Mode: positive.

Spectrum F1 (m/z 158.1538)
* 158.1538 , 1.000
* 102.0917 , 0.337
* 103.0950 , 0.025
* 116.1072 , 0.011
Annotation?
Likely formula C9H19NO ([M+H]+, ion C9H20NO+). (p = 0.99). Eluted at 243 s.
Possible structures for C9H19NO [M+H]+ (probability): N-(2-methylpropyl)pentanamide, CCCCC(=O)NCC(C)C: 6%; N,N-dibutylformamide, CCCCN(C=O)CCCC: 3%; 3-methyl-N-(2-methylpropyl)butanamide, CC(C)CNC(=O)CC(C)C: 3%; something else: 88%
Peak formulas, by exact mass: m/z 102.0917 C5H12NO+; m/z 158.1538 C9H20NO+ (precursor)

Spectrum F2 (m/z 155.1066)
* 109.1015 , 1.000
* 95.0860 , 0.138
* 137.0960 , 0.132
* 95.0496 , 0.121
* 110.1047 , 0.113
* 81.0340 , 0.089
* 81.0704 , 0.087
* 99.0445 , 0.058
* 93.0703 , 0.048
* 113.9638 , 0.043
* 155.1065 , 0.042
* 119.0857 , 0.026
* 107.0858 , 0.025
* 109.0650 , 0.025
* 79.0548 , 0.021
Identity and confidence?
The ion is C9H15O2+. (p = 1.00). Eluted at 245 s.
Peak formulas, by exact mass: m/z 81.0340 C5H5O+; m/z 81.0704 C6H9+; m/z 93.0703 C7H9+; m/z 95.0496 C6H7O+; m/z 95.0860 C7H11+; m/z 99.0445 C5H7O2+; m/z 109.1015 C8H13+; m/z 137.0960 C9H13O+; m/z 155.1065 C9H15O2+ (precursor)

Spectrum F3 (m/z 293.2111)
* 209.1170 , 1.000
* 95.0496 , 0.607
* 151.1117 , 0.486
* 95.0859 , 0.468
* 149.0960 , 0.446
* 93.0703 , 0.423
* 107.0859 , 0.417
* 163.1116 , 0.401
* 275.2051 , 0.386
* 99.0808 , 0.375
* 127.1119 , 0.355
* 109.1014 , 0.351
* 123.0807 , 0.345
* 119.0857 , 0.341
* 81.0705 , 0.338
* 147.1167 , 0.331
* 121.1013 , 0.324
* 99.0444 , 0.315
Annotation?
Not annotated. Eluted at 245 s.

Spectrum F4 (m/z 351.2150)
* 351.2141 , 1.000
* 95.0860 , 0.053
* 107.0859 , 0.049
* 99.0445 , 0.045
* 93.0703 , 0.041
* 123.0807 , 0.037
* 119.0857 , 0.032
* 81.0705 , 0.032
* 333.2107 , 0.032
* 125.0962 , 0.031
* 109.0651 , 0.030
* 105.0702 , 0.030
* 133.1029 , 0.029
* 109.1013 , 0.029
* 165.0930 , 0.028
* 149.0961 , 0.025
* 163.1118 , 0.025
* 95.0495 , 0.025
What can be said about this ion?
No confident match or formula. Eluted at 246 s.

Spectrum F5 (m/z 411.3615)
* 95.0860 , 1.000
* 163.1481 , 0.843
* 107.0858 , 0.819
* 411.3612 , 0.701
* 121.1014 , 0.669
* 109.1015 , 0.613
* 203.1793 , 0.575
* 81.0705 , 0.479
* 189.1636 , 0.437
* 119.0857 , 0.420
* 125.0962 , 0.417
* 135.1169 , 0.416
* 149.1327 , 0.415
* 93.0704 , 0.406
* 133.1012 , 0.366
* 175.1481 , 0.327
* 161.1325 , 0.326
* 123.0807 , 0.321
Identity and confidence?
The ion is C29H47O+. Likely class: Prenol lipids. (p = 1.00). Eluted at 246 s.
Peak formulas, by exact mass: m/z 81.0705 C6H9+; m/z 93.0704 C7H9+; m/z 95.0860 C7H11+; m/z 107.0858 C8H11+; m/z 109.1015 C8H13+; m/z 119.0857 C9H11+; m/z 135.1169 C10H15+; m/z 149.1327 C11H17+; m/z 161.1325 C12H17+; m/z 163.1481 C12H19+; m/z 175.1481 C13H19+; m/z 189.1636 C14H21+; m/z 203.1793 C15H23+; m/z 411.3612 C29H47O+ (precursor)

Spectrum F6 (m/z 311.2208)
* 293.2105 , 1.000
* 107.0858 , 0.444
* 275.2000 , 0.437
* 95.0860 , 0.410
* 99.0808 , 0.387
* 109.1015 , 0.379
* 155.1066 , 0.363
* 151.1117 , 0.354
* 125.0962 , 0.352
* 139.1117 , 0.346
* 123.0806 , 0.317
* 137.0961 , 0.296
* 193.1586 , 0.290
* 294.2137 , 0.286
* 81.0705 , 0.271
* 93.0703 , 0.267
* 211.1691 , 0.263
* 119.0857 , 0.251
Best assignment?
Tentative composition C18H31O4+. (p = 0.84). Eluted at 248 s.
Peak formulas, by exact mass: m/z 81.0705 C6H9+; m/z 93.0703 C7H9+; m/z 95.0860 C7H11+; m/z 99.0808 C6H11O+; m/z 107.0858 C8H11+; m/z 109.1015 C8H13+; m/z 119.0857 C9H11+; m/z 137.0961 C9H13O+; m/z 139.1117 C9H15O+; m/z 151.1117 C10H15O+; m/z 155.1066 C9H15O2+; m/z 193.1586 C13H21O+; m/z 211.1691 C13H23O2+; m/z 275.2000 C18H27O2+; m/z 293.2105 C18H29O3+

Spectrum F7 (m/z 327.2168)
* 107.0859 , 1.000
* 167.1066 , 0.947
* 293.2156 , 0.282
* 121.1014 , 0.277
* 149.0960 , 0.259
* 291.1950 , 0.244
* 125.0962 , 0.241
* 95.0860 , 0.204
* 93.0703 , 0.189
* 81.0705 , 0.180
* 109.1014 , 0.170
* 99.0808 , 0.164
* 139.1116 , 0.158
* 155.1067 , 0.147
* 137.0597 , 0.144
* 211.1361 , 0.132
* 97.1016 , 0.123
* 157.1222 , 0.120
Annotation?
The ion is C18H31O5+. (p = 0.97). Eluted at 248 s.
Peak formulas, by exact mass: m/z 81.0705 C6H9+; m/z 93.0703 C7H9+; m/z 95.0860 C7H11+; m/z 97.1016 C7H13+; m/z 99.0808 C6H11O+; m/z 107.0859 C8H11+; m/z 109.1014 C8H13+; m/z 137.0597 C8H9O2+; m/z 139.1116 C9H15O+; m/z 149.0960 C10H13O+; m/z 155.1067 C9H15O2+; m/z 157.1222 C9H17O2+; m/z 167.1066 C10H15O2+; m/z 291.1950 C18H27O3+

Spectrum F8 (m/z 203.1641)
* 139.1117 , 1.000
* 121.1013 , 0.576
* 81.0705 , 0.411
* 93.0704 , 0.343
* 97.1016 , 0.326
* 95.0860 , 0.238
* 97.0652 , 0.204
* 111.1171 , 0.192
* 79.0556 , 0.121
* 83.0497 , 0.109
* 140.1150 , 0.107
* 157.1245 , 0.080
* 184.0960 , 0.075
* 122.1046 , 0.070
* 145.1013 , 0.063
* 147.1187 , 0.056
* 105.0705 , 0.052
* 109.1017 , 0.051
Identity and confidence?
Likely formula C11H22O3 ([M+H]+, ion C11H23O3+). Likely class: Fatty Acyls. (p = 0.97). Eluted at 248 s.
Possible structures for C11H22O3 [M+H]+ (probability): 8-ethoxycarbonyloctanol, CCOC(=O)CCCCCCCCO: 24%; something else: 76%
Peak formulas, by exact mass: m/z 81.0705 C6H9+; m/z 83.0497 C5H7O+; m/z 93.0704 C7H9+; m/z 95.0860 C7H11+; m/z 97.0652 C6H9O+; m/z 97.1016 C7H13+; m/z 105.0705 C8H9+; m/z 109.1017 C8H13+; m/z 111.1171 C8H15+; m/z 139.1117 C9H15O+

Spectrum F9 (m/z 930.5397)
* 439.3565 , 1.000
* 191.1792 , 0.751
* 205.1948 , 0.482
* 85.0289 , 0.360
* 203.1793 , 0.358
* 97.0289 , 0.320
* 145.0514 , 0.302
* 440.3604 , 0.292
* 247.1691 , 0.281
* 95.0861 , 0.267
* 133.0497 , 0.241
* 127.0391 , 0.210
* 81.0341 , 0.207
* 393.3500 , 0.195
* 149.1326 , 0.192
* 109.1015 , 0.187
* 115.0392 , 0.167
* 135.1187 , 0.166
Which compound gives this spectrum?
The ion is C47H80NO17+. Likely class: Prenol lipids. (p = 0.98). Eluted at 249 s.
Peak formulas, by exact mass: m/z 81.0341 C5H5O+; m/z 85.0289 C4H5O2+; m/z 95.0861 C7H11+; m/z 97.0289 C5H5O2+; m/z 109.1015 C8H13+; m/z 115.0392 C5H7O3+; m/z 127.0391 C6H7O3+; m/z 133.0497 C5H9O4+; m/z 149.1326 C11H17+; m/z 191.1792 C14H23+; m/z 203.1793 C15H23+; m/z 205.1948 C15H25+; m/z 247.1691 C16H23O2+; m/z 393.3500 C29H45+; m/z 439.3565 C30H47O2+

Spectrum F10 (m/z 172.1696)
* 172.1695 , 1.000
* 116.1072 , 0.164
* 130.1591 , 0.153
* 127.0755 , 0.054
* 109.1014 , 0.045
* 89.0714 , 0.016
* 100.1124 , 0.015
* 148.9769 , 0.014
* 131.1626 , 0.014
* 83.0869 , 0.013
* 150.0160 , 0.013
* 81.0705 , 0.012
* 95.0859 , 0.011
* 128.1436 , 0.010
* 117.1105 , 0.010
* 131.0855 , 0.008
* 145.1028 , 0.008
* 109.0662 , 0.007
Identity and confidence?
Likely formula C10H21NO ([M+H]+, ion C10H22NO+). (p = 0.98). Eluted at 250 s.
Peak formulas, by exact mass: m/z 81.0705 C6H9+; m/z 95.0859 C7H11+; m/z 100.1124 C6H14N+; m/z 109.1014 C8H13+; m/z 116.1072 C6H14NO+; m/z 128.1436 C8H18N+; m/z 130.1591 C8H20N+; m/z 172.1695 C10H22NO+ (precursor)

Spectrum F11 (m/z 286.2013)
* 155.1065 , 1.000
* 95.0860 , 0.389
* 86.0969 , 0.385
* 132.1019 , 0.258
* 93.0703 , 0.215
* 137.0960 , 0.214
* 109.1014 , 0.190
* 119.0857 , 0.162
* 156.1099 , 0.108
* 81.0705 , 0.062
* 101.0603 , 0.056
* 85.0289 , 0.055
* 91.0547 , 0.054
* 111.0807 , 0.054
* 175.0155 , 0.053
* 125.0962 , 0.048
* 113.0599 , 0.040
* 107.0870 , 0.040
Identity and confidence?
The ion is C15H28NO4+. Likely class: Carboxylic acids and derivatives. (p = 1.00). Eluted at 250 s.
Peak formulas, by exact mass: m/z 81.0705 C6H9+; m/z 85.0289 C4H5O2+; m/z 86.0969 C5H12N+; m/z 91.0547 C7H7+; m/z 93.0703 C7H9+; m/z 95.0860 C7H11+; m/z 101.0603 C5H9O2+; m/z 109.1014 C8H13+; m/z 111.0807 C7H11O+; m/z 113.0599 C6H9O2+; m/z 119.0857 C9H11+; m/z 132.1019 C6H14NO2+; m/z 137.0960 C9H13O+; m/z 155.1065 C9H15O2+

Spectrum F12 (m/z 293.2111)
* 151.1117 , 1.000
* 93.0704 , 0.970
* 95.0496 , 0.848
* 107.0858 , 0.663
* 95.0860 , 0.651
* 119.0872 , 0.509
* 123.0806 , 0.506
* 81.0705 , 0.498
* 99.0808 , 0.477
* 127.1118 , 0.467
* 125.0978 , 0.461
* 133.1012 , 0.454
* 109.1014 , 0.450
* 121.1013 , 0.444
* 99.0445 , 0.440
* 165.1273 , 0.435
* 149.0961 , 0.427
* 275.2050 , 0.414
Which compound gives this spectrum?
Unknown. Eluted at 250 s.

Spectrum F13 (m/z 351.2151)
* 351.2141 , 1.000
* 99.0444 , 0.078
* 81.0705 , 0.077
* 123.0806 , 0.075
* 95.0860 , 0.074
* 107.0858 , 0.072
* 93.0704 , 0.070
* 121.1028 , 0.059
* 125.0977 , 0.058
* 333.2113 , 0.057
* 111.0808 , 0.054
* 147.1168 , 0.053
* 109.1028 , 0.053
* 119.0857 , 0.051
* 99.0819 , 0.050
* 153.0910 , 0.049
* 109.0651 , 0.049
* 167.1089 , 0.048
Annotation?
Unknown. Eluted at 251 s.

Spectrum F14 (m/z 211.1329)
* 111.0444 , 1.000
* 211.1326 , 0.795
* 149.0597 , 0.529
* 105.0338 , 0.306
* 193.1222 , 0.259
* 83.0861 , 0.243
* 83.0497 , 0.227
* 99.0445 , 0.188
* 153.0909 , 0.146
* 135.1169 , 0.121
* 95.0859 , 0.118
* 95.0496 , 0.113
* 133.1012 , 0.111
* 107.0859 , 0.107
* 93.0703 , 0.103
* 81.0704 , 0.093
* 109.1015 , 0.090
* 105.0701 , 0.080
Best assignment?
The ion is C12H19O3+. (p = 1.00). Eluted at 252 s.
Peak formulas, by exact mass: m/z 81.0704 C6H9+; m/z 83.0497 C5H7O+; m/z 83.0861 C6H11+; m/z 93.0703 C7H9+; m/z 95.0496 C6H7O+; m/z 95.0859 C7H11+; m/z 99.0445 C5H7O2+; m/z 105.0338 C7H5O+; m/z 105.0701 C8H9+; m/z 107.0859 C8H11+; m/z 109.1015 C8H13+; m/z 111.0444 C6H7O2+; m/z 135.1169 C10H15+; m/z 149.0597 C9H9O2+; m/z 153.0909 C9H13O2+; m/z 193.1222 C12H17O2+; m/z 211.1326 C12H19O3+ (precursor)

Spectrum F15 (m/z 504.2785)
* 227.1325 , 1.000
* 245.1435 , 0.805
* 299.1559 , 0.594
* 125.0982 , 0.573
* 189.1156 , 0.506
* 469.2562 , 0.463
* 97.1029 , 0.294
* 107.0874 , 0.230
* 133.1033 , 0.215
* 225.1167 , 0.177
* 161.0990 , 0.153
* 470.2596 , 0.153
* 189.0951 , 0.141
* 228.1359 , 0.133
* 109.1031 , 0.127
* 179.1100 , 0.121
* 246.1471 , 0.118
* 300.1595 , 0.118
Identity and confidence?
Unassigned. Eluted at 252 s.

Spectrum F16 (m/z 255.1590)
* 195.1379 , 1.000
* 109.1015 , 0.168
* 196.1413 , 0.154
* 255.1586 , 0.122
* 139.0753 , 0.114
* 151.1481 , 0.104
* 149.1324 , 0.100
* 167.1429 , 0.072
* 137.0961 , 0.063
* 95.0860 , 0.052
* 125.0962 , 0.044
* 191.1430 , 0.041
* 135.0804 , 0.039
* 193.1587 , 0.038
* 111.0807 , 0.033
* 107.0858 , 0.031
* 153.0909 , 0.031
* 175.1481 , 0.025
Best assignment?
The ion is C14H23O4+. (p = 0.99). Eluted at 253 s.
Peak formulas, by exact mass: m/z 95.0860 C7H11+; m/z 109.1015 C8H13+; m/z 137.0961 C9H13O+; m/z 139.0753 C8H11O2+; m/z 149.1324 C11H17+; m/z 151.1481 C11H19+; m/z 167.1429 C11H19O+; m/z 191.1430 C13H19O+; m/z 195.1379 C12H19O2+; m/z 255.1586 C14H23O4+ (precursor)

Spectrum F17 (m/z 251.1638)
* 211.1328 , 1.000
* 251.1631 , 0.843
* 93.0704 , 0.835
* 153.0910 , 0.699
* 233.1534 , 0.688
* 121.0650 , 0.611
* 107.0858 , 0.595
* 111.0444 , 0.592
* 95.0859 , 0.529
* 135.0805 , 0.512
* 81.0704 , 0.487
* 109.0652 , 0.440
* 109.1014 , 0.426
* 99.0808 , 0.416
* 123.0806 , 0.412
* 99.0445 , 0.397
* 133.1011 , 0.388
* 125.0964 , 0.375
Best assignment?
Likely formula C15H22O3 ([M+H]+, ion C15H23O3+). (p = 0.75). Eluted at 253 s.
Peak formulas, by exact mass: m/z 81.0704 C6H9+; m/z 93.0704 C7H9+; m/z 95.0859 C7H11+; m/z 99.0445 C5H7O2+; m/z 99.0808 C6H11O+; m/z 107.0858 C8H11+; m/z 109.0652 C7H9O+; m/z 109.1014 C8H13+; m/z 111.0444 C6H7O2+; m/z 121.0650 C8H9O+; m/z 153.0910 C9H13O2+; m/z 211.1328 C12H19O3+; m/z 233.1534 C15H21O2+; m/z 251.1631 C15H23O3+ (precursor)

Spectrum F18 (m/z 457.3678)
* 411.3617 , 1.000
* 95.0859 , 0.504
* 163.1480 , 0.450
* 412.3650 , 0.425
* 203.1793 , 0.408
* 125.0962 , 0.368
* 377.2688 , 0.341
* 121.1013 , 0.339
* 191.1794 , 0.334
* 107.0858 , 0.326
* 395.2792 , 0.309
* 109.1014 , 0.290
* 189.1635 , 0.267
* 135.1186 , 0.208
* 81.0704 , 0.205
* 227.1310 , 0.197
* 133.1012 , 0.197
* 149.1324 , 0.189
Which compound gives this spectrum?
Likely formula C30H48O3 ([M+H]+, ion C30H49O3+). Likely class: Prenol lipids. (p = 0.92). Eluted at 254 s.
Possible structures for C30H48O3 [M+H]+ (probability): Oleanolic acid, CC1(C)CCC2(C(=O)O)CCC3(C)C(=CCC4C5(C)CCC(O)C(C)(C)C5CCC43C)C2C1: 30%; Ursolic acid, CC1CCC2(C(=O)O)CCC3(C)C(=CCC4C5(C)CCC(O)C(C)(C)C5CCC43C)C2C1C: 15%; CC(C)=C1CCC2(C(=O)O)CCC3(C)C(CCC4C5(C)CCC(O)C(C)(C)C5CCC43C)C12: 8%; 28-oxoallobetulin, CC1(C)CCC23CCC4(C)C(CCC5C6(C)CCC(O)C(C)(C)C6CCC54C)C2C1OC3=O: 4%; Maprounic acid, CC1(C)CCC2(C(=O)O)CC=C3C(C)(CCC4C3(C)CCC3C(C)(C)C(O)CCC43C)C2C1: 3%; something else: 40%
Peak formulas, by exact mass: m/z 81.0704 C6H9+; m/z 95.0859 C7H11+; m/z 107.0858 C8H11+; m/z 109.1014 C8H13+; m/z 149.1324 C11H17+; m/z 163.1480 C12H19+; m/z 189.1635 C14H21+; m/z 191.1794 C14H23+; m/z 203.1793 C15H23+; m/z 411.3617 C29H47O+

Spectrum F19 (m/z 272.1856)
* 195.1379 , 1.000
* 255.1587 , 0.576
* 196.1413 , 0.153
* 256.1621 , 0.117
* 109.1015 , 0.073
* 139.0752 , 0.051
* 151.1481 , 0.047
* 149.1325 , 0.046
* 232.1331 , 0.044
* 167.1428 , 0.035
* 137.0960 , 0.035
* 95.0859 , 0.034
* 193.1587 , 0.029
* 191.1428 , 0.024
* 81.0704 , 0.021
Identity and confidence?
The ion is C14H26NO4+. (p = 1.00). Eluted at 255 s.
Peak formulas, by exact mass: m/z 109.1015 C8H13+; m/z 139.0752 C8H11O2+; m/z 149.1325 C11H17+; m/z 151.1481 C11H19+; m/z 195.1379 C12H19O2+; m/z 255.1587 C14H23O4+

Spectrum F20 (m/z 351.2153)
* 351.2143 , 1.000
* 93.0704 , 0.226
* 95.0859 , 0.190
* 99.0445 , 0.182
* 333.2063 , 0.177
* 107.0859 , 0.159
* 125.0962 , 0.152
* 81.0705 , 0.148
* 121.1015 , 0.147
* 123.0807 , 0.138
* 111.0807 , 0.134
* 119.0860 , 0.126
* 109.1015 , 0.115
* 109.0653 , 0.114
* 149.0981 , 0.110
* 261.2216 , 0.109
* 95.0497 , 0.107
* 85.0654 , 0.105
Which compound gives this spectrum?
Not annotated. Eluted at 257 s.

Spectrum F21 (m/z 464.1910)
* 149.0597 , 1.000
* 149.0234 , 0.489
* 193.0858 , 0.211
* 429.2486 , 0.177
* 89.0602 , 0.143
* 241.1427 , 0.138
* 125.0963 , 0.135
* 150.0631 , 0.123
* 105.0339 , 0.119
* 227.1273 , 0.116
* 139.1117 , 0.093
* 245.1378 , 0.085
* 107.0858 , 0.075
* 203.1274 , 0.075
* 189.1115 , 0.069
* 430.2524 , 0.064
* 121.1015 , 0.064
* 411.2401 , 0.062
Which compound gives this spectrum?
Likely formula C23H26O9 ([M+NH4]+, ion C23H30NO9+). (p = 0.94). Eluted at 259 s.
Peak formulas, by exact mass: m/z 89.0602 C4H9O2+; m/z 105.0339 C7H5O+; m/z 107.0858 C8H11+; m/z 139.1117 C9H15O+; m/z 149.0234 C8H5O3+; m/z 149.0597 C9H9O2+; m/z 189.1115 C9H17O4+; m/z 193.0858 C11H13O3+; m/z 203.1274 C10H19O4+; m/z 227.1273 C12H19O4+; m/z 241.1427 C13H21O4+; m/z 245.1378 C12H21O5+

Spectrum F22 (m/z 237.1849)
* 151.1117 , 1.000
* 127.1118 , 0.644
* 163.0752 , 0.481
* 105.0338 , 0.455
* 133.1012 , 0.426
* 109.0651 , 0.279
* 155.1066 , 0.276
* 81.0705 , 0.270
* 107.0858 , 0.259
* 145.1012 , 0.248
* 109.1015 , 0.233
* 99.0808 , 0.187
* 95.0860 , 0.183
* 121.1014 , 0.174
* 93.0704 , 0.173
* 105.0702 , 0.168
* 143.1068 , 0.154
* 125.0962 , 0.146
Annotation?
The ion is C15H25O2+. (p = 1.00). Eluted at 262 s.
Peak formulas, by exact mass: m/z 81.0705 C6H9+; m/z 93.0704 C7H9+; m/z 95.0860 C7H11+; m/z 99.0808 C6H11O+; m/z 105.0338 C7H5O+; m/z 105.0702 C8H9+; m/z 107.0858 C8H11+; m/z 109.0651 C7H9O+; m/z 109.1015 C8H13+; m/z 127.1118 C8H15O+; m/z 143.1068 C8H15O2+; m/z 151.1117 C10H15O+; m/z 155.1066 C9H15O2+

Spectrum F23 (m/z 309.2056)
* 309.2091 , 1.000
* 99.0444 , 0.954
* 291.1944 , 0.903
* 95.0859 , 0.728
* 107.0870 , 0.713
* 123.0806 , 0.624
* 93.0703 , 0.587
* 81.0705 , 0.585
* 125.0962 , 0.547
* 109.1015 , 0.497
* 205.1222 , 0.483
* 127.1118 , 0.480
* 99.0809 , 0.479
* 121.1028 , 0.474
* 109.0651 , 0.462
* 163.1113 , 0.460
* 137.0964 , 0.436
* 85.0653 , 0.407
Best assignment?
Unassigned. Eluted at 265 s.

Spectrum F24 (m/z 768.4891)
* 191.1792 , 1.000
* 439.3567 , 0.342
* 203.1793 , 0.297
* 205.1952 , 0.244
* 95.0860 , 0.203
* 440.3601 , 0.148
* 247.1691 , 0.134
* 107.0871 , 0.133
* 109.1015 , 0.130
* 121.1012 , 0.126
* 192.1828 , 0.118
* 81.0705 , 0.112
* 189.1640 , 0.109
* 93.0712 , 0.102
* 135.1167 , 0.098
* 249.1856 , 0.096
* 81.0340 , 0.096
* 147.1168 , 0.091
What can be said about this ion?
Likely formula C41H66O12 ([M+NH4]+, ion C41H70NO12+). (p = 0.90). Eluted at 268 s.
Possible structures for C41H66O12 [M+NH4]+ (probability): Saponin PE, CC1(C)CCC2(C(=O)O)CCC3(C)C(=CCC4C5(C)CCC(OC6OCC(O)C(O)C6OC6OC(CO)C(O)C(O)C6O)C(C)(C)C5CCC43C)C2C1: 19%; CC1(C)CCC2(C(=O)O)CCC3(C)C(=CCC4C5(C)CCC(OC6OC(CO)C(O)C(O)C6OC6OCC(O)C(O)C6O)C(C)(C)C5CCC43C)C2C1: 8%; CC1(C)CCC2(C(=O)OC3OC(CO)C(O)C(O)C3O)CCC3(C)C(=CCC4C5(C)CCC(OC6OCC(O)C(O)C6O)C(C)(C)C5CCC43C)C2C1: 7%; CC1(C)CCC2(C(=O)O)CCC3(C)C(=CCC4C5(C)CCC(OC6OC(CO)C(O)C(OC7OCC(O)C(O)C7O)C6O)C(C)(C)C5CCC43C)C2C1: 5%; CC1(C)CCC2(C(=O)O)CCC3(C)C(=CCC4C5(C)CCC(OC6OC(COC7OC(CO)C(O)C7O)C(O)C(O)C6O)C(C)(C)C5CCC43C)C2C1: 5%; something else: 56%
Peak formulas, by exact mass: m/z 81.0340 C5H5O+; m/z 81.0705 C6H9+; m/z 95.0860 C7H11+; m/z 109.1015 C8H13+; m/z 135.1167 C10H15+; m/z 147.1168 C11H15+; m/z 189.1640 C14H21+; m/z 191.1792 C14H23+; m/z 203.1793 C15H23+; m/z 205.1952 C15H25+; m/z 247.1691 C16H23O2+; m/z 249.1856 C16H25O2+; m/z 439.3567 C30H47O2+

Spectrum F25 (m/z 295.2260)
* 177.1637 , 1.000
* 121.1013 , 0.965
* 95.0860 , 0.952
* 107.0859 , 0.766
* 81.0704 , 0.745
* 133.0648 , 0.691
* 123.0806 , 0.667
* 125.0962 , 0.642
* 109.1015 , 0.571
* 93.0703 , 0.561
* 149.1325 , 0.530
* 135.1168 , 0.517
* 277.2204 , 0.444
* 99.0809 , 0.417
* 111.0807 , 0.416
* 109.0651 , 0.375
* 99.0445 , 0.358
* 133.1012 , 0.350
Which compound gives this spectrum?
Likely formula C18H30O3 ([M+H]+, ion C18H31O3+). (p = 0.94). Eluted at 270 s.
Peak formulas, by exact mass: m/z 81.0704 C6H9+; m/z 93.0703 C7H9+; m/z 95.0860 C7H11+; m/z 99.0445 C5H7O2+; m/z 99.0809 C6H11O+; m/z 107.0859 C8H11+; m/z 109.0651 C7H9O+; m/z 109.1015 C8H13+; m/z 111.0807 C7H11O+; m/z 133.0648 C9H9O+; m/z 135.1168 C10H15+; m/z 149.1325 C11H17+; m/z 177.1637 C13H21+

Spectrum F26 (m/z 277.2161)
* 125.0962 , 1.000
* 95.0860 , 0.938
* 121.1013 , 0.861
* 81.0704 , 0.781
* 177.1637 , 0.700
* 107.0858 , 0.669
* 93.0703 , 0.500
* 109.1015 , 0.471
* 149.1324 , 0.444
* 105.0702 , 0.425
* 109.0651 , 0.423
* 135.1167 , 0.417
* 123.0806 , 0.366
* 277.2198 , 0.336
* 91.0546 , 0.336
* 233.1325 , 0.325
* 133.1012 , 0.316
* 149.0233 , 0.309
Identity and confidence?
The ion is C18H29O2+. (p = 1.00). Eluted at 271 s.
Peak formulas, by exact mass: m/z 81.0704 C6H9+; m/z 91.0546 C7H7+; m/z 93.0703 C7H9+; m/z 95.0860 C7H11+; m/z 105.0702 C8H9+; m/z 107.0858 C8H11+; m/z 109.0651 C7H9O+; m/z 109.1015 C8H13+; m/z 135.1167 C10H15+; m/z 149.1324 C11H17+; m/z 177.1637 C13H21+

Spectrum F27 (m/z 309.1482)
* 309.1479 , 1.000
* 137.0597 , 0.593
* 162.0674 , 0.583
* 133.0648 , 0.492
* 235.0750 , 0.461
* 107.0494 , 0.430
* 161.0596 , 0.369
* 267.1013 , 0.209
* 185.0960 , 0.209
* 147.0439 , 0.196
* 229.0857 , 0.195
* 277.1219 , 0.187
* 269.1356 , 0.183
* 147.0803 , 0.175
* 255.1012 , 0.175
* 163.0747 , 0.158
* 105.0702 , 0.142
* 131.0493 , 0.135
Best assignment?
The ion is C20H21O3+. (p = 0.98). Eluted at 272 s.
Peak formulas, by exact mass: m/z 105.0702 C8H9+; m/z 107.0494 C7H7O+; m/z 131.0493 C9H7O+; m/z 133.0648 C9H9O+; m/z 137.0597 C8H9O2+; m/z 147.0439 C9H7O2+; m/z 147.0803 C10H11O+; m/z 161.0596 C10H9O2+; m/z 162.0674 C10H10O2+•; m/z 163.0747 C10H11O2+; m/z 185.0960 C13H13O+; m/z 229.0857 C14H13O3+; m/z 235.0750 C16H11O2+; m/z 255.1012 C16H15O3+; m/z 267.1013 C17H15O3+; m/z 277.1219 C19H17O2+; m/z 309.1479 C20H21O3+ (precursor)

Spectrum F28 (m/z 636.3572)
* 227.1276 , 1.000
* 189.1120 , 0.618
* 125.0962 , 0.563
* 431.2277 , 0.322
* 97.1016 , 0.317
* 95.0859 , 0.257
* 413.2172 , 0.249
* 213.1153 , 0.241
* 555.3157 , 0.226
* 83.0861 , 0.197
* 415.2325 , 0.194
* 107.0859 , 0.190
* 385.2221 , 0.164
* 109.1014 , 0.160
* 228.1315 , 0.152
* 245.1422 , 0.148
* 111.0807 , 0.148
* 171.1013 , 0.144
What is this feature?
The ion is C30H54NO13+. (p = 0.98). Eluted at 274 s.
Peak formulas, by exact mass: m/z 83.0861 C6H11+; m/z 95.0859 C7H11+; m/z 97.1016 C7H13+; m/z 107.0859 C8H11+; m/z 109.1014 C8H13+; m/z 111.0807 C7H11O+; m/z 171.1013 C9H15O3+; m/z 189.1120 C9H17O4+; m/z 213.1153 C14H15NO+•; m/z 227.1276 C12H19O4+; m/z 245.1422 C15H19NO2+•; m/z 385.2221 C20H33O7+; m/z 413.2172 C21H33O8+; m/z 415.2325 C21H35O8+; m/z 431.2277 C21H35O9+; m/z 555.3157 C29H47O10+

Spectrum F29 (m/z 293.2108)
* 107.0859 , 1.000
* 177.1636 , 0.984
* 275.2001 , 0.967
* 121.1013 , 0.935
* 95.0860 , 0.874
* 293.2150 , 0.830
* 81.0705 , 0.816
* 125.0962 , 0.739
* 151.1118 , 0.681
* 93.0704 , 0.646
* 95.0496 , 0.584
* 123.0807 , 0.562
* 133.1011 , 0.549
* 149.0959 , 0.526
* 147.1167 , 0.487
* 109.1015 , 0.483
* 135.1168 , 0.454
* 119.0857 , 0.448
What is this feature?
Unassigned. Eluted at 274 s.

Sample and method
Species: Homo sapiens
Acquired on: Q Exactive
Material: skin swab
Title: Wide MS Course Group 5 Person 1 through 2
